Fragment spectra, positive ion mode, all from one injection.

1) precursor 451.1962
147.0441, 110 C9H7O2+; 149.0599, 89 C9H9O2+; 155.0702, 256 C8H11O3+; 167.0702, 615 C9H11O3+; 175.0754, 768 C11H11O2+; 181.0859, 519 C10H13O3+; 193.0860, 240 C11H13O3+; 301.1071, 265 C17H17O5+ (loss of C6H14O4); 303.1229, 119 C17H19O5+ (loss of C6H12O4); 329.1383, 395 C19H21O5+ (loss of C4H10O4); 345.1331, 98 C19H21O6+ (loss of C4H10O3); 346.1415, 119 C19H22O6+•; 347.1487, 999 C19H23O6+ (loss of C4H8O3); 421.1867, 105 C22H29O8+ (loss of CH2O)
C23H31O9+; most likely C23H30O9 as [M+H]+. No structure assigned. (p = 0.91). It comes off at 4.4 min.

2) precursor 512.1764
97.0289, 49 C5H5O2+; 109.0289, 26; 127.0390, 73 C6H7O3+; 145.0502, 32; 153.0183, 999 C7H5O4+; 171.0287, 254 C7H7O5+; 297.0606, 244 C13H13O8+; 315.0709, 240 C13H15O9+ (loss of C10H15NO3)
The ion is C23H30NO12+. Class: Organooxygen compounds. (p = 1.00). It comes off at 4.4 min.

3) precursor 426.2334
71.0499, 494 C4H7O+; 85.0290, 999 C4H5O2+; 88.0762, 64; 103.8914, 61; 129.0547, 785 C6H9O3+; 145.0491, 102 C6H9O4+; 147.0652, 248 C6H11O4+; 164.0917, 89 C6H14NO4+; 191.9482, 68; 257.8652, 64; 261.1254, 63; 263.1385, 100; 337.7661, 117; 337.8022, 64
C18H36NO10+; most likely C18H32O10 as [M+NH4]+. No structure assigned. Class: Fatty Acyls. (p = 0.96). It comes off at 4.3 min.
Structure candidates for C18H32O10 [M+NH4]+, most likely first: CCC=CCCOC1OC(COC2OC(C)C(O)C(O)C2O)C(O)C(O)C1O 0.16; not listed 0.84

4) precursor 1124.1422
127.0390, 97 C6H7O3+; 153.0182, 845 C7H5O4+; 205.0496, 30; 233.0444, 70 C12H9O5+; 261.0392, 260 C13H9O6+; 279.0500, 34; 297.0605, 50 C13H13O8+; 426.0211, 37; 427.0294, 999 C20H11O11+; 445.0398, 153 C20H13O12+; 453.0086, 862; 471.0194, 371 C21H11O13+; 579.0397, 64; 597.0510, 522
The ion is C48H38NO31+. Class: Tannins. (p = 0.99). It comes off at 4.2 min.

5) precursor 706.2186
139.0388, 25; 140.0468, 33; 155.0702, 118 C8H11O3+; 167.0339, 112 C8H7O4+; 181.0495, 999 C9H9O4+; 199.0601, 626 C9H11O5+; 325.0919, 31; 343.1021, 48 C15H19O9+
C29H40NO19+; most likely C29H36O19 as [M+NH4]+. No structure assigned. Class: Tannins. (p = 0.97). It comes off at 4.1 min.

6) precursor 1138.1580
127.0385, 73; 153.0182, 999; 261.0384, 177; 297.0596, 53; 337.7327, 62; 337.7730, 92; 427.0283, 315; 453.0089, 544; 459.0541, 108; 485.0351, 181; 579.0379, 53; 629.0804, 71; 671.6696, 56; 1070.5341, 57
Unassigned. It comes off at 4.5 min.

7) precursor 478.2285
69.0341, 188 C4H5O+; 85.0290, 227 C4H5O2+; 87.0446, 285 C4H7O2+; 97.0289, 307 C5H5O2+; 107.0494, 524 C7H7O+; 115.0392, 990 C5H7O3+; 133.0496, 999 C5H9O4+; 145.0499, 140 C6H9O4+; 149.0598, 278 C9H9O2+; 149.0963, 411 C10H13O+; 150.0763, 136 C5H12NO4+; 191.1069, 119 C12H15O2+; 215.1064, 129 C14H15O2+; 245.1172, 159 C15H17O3+
Level 2: C21H32O11 | [M+NH4]+ | CC(CCc1ccc(O)cc1)OC1OC(COC2OCC(O)(CO)C2O)C(O)C(O)C1O Isomers are not excluded. (Lipids and lipid-like molecules / Fatty Acyls). It comes off at 4.0 min.

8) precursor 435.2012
151.0755, 157 C9H11O2+; 167.0699, 411 C9H11O3+; 181.0859, 999 C10H13O3+; 189.0908, 888 C12H13O2+; 207.1011, 203 C12H15O3+; 273.1116, 376 C16H17O4+ (loss of C7H14O4); 285.1122, 317 C17H17O4+ (loss of C6H14O4); 315.1219, 255; 317.1384, 328 C18H21O5+ (loss of C5H10O3); 343.1528, 228; 346.1395, 251; 359.1483, 149; 360.1570, 731 C20H24O6+•; 361.1646, 608 C20H25O6+ (loss of C3H6O2)
The ion is C23H31O8+. (p = 0.99). It comes off at 4.4 min.

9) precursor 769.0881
127.0392, 56 C6H7O3+; 153.0182, 999 C7H5O4+; 233.0445, 24; 277.0342, 212 C13H9O7+; 303.0136, 139
The ion is C34H25O21+. Class: Tannins. (p = 0.98). It comes off at 4.3 min.

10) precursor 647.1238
81.0343, 43 C5H5O+; 97.0288, 45 C5H5O2+; 109.0292, 26; 127.0391, 36; 153.0183, 936 C7H5O4+; 171.0289, 145 C7H7O5+; 172.0169, 27; 297.0599, 186; 315.0693, 48; 333.0603, 999 C16H13O8+; 380.4424, 29; 385.3583, 27; 439.6947, 27; 488.0214, 34
C29H27O17+; most likely C29H26O17 as [M+H]+. No structure assigned. Class: Flavonoids. (p = 0.99). It comes off at 4.4 min.

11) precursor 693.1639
120.1099, 61; 130.0248, 65; 174.1499, 66; 185.0423, 92 C6H10NaO5+; 198.9729, 59 C3H3O10+; 270.9987, 66; 312.7933, 53; 369.0584, 999 C17H14NaO8+; 370.9102, 62; 431.6546, 57; 473.1007, 56; 475.5078, 75; 531.1101, 786 C23H24NaO13+ (loss of C6H10O5); 693.1650, 114 precursor
The ion is C29H34NaO18+. (p = 0.90). It comes off at 4.3 min.

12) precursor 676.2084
125.0599, 57 C7H9O2+; 139.0389, 44 C7H7O3+; 151.0390, 999 C8H7O3+; 167.0339, 287 C8H7O4+; 169.0495, 962 C8H9O4+; 313.0916, 46 C14H17O8+
C28H38NO18+; most likely C28H34O18 as [M+NH4]+. No structure assigned. (p = 0.96). It comes off at 4.1 min.

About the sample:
Sample origin: Loropetalum chinense
MS platform: Orbitrap Fusion
Material: leaf
Setting: botanical garden, adult live plants
Title: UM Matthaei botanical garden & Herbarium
Tags: Plant peptides
